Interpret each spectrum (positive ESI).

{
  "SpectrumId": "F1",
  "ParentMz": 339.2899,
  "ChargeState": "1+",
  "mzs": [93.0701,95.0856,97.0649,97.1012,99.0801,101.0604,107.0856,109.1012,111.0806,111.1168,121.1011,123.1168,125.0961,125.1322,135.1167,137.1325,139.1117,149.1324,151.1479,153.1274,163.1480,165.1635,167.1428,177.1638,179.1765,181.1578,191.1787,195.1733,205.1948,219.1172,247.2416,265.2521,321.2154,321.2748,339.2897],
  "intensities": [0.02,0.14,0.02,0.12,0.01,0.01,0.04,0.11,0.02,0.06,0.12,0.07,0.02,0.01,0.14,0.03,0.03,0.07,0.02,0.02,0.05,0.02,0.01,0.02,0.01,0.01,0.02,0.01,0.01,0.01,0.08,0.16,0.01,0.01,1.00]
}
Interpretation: MG 18:1, C21H40O4, [M+H-H2O]+ (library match). (monoacylglycerol). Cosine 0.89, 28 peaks. RT = 1404 s

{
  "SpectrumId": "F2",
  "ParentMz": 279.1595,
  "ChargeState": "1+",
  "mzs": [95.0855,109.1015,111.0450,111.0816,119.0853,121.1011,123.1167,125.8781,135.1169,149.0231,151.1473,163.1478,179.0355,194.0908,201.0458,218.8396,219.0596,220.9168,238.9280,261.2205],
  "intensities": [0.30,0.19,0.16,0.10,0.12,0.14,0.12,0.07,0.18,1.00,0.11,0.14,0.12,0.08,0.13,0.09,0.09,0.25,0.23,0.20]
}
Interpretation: Assigned ions: 149.0231 C8H5O3+, 135.1169 C10H15+, 109.1015 C8H13+, 95.0855 C7H11+. C16H23O4+; most likely C16H22O4 as [M+H]+. No structure assigned. Likely class: Benzene and substituted derivatives. (p = 0.96). RT = 1396 s.
Possible structures for C16H22O4 [M+H]+ (probability): Dibutyl phthalate, CCCCOC(=O)c1ccccc1C(=O)OCCCC: 0.30; Diisobutyl phthalate, CC(C)COC(=O)c1ccccc1C(=O)OCC(C)C: 0.05; Octyl hydrogen phthalate, CCCCCCCCOC(=O)c1ccccc1C(=O)O: 0.03; not listed: 0.62

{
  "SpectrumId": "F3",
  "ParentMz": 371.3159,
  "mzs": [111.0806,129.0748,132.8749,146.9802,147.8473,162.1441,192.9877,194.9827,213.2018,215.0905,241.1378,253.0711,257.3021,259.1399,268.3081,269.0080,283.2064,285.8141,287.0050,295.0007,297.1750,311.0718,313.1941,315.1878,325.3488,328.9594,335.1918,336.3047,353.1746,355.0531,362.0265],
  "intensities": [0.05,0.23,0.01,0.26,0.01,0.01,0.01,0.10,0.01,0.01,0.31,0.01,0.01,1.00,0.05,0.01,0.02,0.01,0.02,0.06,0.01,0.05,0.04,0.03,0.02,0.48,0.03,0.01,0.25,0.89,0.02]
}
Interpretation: No annotation. RT = 1399 s

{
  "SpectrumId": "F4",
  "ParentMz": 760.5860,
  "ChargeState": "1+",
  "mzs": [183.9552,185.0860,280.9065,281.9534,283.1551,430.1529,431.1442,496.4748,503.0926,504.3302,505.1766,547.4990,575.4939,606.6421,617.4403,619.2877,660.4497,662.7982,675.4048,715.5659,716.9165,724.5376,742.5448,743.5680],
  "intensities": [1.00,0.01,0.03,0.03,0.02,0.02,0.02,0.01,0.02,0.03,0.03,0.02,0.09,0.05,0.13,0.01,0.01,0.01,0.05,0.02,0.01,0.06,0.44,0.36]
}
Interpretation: Ion formula C42H83NO8P+; adduct and structure open. Likely class: Glycerophospholipids. (p = 0.92). RT = 1858 s

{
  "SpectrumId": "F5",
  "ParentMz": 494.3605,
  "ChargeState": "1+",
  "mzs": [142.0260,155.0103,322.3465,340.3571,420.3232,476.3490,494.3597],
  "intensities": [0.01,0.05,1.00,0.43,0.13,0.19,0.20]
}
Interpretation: Fragment formulas: 340.3571 C22H46NO+, 322.3465 C22H44N+. Lipid LPE O-20:1 (C25H52NO6P, [M+H]+); chains and positions are not fixed. (p = 0.91). RT = 1831 s

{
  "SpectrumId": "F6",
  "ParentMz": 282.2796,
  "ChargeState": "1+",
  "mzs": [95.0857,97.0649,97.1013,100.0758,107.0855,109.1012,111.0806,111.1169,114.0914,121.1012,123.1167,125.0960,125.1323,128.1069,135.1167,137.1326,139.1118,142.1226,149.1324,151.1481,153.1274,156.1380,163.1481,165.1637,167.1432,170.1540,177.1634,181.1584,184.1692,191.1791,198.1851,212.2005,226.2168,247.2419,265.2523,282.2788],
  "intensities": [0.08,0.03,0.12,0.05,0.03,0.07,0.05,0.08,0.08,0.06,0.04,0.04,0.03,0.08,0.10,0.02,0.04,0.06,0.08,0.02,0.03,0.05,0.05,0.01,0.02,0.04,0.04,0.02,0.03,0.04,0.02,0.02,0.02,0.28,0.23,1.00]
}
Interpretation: Assigned ions: 265.2523 C18H33O+, 247.2419 C18H31+. [M+H]+ of FA 18:1 amide, C18H35NO; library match, given at the level the spectrum supports. Belongs to fatty acid amide. RT = 1440 s

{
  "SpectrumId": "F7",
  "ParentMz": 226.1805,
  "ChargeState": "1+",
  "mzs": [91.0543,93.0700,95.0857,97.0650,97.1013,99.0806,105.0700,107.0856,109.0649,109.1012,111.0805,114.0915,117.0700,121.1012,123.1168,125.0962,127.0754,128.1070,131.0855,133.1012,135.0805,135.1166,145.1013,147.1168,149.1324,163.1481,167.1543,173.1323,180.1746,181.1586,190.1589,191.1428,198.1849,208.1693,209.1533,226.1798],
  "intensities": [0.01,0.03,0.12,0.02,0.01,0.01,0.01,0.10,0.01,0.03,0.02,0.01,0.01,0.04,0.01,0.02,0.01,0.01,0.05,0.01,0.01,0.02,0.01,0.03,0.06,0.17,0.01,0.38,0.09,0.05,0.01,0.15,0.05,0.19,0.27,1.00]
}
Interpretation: Assigned ions: 209.1533 C13H21O2+, 173.1323 C13H17+. Ion formula C13H24NO2+; adduct and structure open. (p = 1.00). RT = 1464 s

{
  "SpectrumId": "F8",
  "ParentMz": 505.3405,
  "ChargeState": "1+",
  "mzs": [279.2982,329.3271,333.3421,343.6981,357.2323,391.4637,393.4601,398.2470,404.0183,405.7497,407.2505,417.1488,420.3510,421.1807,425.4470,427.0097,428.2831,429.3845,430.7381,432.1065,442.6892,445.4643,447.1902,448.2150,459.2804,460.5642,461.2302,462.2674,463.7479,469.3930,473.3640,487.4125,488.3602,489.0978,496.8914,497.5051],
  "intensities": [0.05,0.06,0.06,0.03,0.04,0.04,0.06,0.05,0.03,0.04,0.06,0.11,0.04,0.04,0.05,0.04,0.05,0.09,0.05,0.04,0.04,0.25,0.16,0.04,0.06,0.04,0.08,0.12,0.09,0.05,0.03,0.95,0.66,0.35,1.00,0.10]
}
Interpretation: Unassigned. RT = 1681 s

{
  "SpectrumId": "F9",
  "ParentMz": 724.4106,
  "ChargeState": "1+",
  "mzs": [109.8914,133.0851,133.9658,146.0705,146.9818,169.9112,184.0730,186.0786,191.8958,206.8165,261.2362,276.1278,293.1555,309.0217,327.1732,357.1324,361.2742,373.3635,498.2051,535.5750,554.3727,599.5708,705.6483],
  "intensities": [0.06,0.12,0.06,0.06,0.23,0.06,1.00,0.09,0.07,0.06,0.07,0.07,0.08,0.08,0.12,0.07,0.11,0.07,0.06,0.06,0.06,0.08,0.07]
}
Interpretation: Unknown. RT = 1527 s

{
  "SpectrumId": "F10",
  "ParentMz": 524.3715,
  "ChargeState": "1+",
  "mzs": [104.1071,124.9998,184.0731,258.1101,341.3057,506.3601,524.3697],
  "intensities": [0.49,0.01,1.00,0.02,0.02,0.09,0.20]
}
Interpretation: Fragment formulas: 184.0731 C5H15NO4P+, 104.1071 C5H14NO+. lysophosphatidylcholine; LPC 18:0; C26H54NO7P; [M+H]+. RT = 1386 s

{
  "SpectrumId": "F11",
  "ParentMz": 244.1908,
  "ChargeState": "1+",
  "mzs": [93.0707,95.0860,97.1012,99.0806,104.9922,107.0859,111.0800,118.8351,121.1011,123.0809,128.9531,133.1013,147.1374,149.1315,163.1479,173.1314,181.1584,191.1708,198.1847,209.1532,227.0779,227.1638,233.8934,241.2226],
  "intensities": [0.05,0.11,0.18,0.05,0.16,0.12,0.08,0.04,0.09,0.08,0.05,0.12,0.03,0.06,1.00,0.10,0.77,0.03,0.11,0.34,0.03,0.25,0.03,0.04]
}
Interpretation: Fragment formulas: 227.1638 C13H23O3+, 209.1532 C13H21O2+, 181.1584 C12H21O+, 163.1479 C12H19+. Ion formula C13H26NO3+; adduct and structure open. (p = 1.00). RT = 1482 s

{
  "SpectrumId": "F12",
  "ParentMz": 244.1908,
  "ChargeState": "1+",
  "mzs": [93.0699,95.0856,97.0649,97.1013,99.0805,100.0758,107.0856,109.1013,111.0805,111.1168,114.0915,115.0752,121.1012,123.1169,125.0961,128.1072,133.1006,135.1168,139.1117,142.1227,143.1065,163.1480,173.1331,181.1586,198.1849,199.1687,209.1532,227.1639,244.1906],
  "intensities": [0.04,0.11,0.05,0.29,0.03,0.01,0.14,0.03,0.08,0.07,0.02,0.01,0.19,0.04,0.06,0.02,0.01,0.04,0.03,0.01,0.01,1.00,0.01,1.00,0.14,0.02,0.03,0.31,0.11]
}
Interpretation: Peaks explained: 227.1639 C13H23O3+, 181.1586 C12H21O+, 163.1480 C12H19+, 97.1013 C7H13+. Ion formula C13H26NO3+; adduct and structure open. (p = 1.00). RT = 1540 s

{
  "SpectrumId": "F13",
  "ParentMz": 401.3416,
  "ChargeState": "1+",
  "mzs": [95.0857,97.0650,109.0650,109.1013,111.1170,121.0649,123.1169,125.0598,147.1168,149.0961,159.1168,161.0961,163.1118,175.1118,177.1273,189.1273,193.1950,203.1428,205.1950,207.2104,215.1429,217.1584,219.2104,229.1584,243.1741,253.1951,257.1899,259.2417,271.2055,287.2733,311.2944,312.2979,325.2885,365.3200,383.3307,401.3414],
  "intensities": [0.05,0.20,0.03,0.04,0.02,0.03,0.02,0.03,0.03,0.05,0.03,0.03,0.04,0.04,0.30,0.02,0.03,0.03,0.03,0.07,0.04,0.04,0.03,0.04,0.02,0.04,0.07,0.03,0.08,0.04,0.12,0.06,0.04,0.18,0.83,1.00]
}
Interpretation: Main product ions: 383.3307 C27H43O+, 177.1273 C12H17O+, 97.0650 C6H9O+. [M+H]+ of C27H44O2. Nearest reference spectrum 7-alpha-hydroxy-4-cholesten-3-one, CC(C)CCCC(C)C1CCC2C3C(O)CC4=CC(=O)CCC4(C)C3CCC12C; the fit is partial, so an isomer is as likely. Alternative with the same formula: 7alpha-Hydroxy-4-cholesten-3-one (CC(C)CCCC(C)C1CCC2C3C(O)C=C4CC(=O)CCC4(C)C3CCC12C). Class: Lipids and lipid-like molecules / Steroids and steroid derivatives. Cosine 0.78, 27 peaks. RT = 1711 s

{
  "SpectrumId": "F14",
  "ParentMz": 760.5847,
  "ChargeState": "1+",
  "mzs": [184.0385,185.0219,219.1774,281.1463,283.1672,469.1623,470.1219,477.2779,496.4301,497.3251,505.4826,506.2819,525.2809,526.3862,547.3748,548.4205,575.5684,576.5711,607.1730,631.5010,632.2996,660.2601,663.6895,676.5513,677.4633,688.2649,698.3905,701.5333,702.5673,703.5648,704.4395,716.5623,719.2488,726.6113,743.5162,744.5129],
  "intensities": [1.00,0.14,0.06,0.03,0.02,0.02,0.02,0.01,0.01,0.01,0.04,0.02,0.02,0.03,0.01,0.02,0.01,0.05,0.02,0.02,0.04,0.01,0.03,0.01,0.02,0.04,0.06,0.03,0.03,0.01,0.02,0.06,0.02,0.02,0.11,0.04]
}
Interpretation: Fragments: 576.5711 C38H74NO2+, 185.0219 C4H10O6P+, 184.0385 C11H6NO2+. Ion formula C42H83NO8P+; adduct and structure open. (p = 0.92). RT = 1582 s

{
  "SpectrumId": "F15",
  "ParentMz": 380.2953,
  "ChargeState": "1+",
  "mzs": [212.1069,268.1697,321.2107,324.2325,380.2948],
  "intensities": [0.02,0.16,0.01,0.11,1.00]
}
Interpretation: Peaks explained: 324.2325 C22H30NO+, 268.1697 C18H22NO+, 212.1069 C14H14NO+. C26H38NO+; most likely C26H37NO as [M+H]+. No structure assigned. (p = 0.92). RT = 1495 s.
Possible structures for C26H37NO [M+H]+ (probability): 2-phenyl-N-(2,4,6-tritert-butylphenyl)acetamide, CC(C)(C)c1cc(C(C)(C)C)c(NC(=O)Cc2ccccc2)c(C(C)(C)C)c1: 0.22; Cc1ccc(C(=O)Nc2c(C(C)(C)C)cc(C(C)(C)C)cc2C(C)(C)C)cc1 (in silico): 0.04; not listed: 0.74

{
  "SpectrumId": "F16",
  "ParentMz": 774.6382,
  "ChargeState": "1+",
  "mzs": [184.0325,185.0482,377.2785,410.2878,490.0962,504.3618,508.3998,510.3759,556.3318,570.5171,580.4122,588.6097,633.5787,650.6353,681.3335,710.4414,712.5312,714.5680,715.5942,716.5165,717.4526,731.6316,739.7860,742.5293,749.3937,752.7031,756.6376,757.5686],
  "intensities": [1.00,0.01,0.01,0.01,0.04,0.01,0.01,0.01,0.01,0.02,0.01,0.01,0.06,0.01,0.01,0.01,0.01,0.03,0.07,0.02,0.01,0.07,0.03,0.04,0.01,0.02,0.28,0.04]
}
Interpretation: Unassigned. RT = 1818 s

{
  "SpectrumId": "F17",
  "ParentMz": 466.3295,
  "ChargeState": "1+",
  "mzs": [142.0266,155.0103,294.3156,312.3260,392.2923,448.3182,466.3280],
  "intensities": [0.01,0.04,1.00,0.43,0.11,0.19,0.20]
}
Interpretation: Peaks explained: 312.3260 C20H42NO+, 294.3156 C20H40N+. C23H49NO6P+; most likely C23H48NO6P as [M+H]+. No structure assigned. Likely class: Glycerophospholipids. (p = 0.98). RT = 1543 s

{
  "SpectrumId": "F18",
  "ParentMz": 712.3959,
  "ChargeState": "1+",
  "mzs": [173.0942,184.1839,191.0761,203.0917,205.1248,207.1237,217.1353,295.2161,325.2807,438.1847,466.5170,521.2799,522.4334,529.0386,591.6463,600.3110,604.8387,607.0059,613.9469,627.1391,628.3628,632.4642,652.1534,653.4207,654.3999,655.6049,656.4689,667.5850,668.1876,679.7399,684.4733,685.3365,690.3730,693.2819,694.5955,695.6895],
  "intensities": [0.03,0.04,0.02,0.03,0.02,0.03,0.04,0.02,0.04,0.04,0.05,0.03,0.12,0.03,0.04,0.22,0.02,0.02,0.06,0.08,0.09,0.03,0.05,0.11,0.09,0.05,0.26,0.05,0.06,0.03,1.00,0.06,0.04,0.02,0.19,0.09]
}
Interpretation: No annotation. RT = 1680 s

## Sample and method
Organism: Homo sapiens
Mass spectrometer: LTQ Orbitrap Velos
Study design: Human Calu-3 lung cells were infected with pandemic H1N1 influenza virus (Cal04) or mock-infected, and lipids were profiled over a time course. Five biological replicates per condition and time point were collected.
This injection: time: 7 h; treatment: mock infection; strain: Calu-3; method: lipidomics LC-MS/MS, positive mode, C18 column, LTQ Orbitrap Velos; extract: MPLEx chloroform/methanol, organic phase (lipids); material: cultured lung cells, lipid extract
Data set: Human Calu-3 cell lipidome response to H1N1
Keywords: omics, lipidomics, H7N9
Accession: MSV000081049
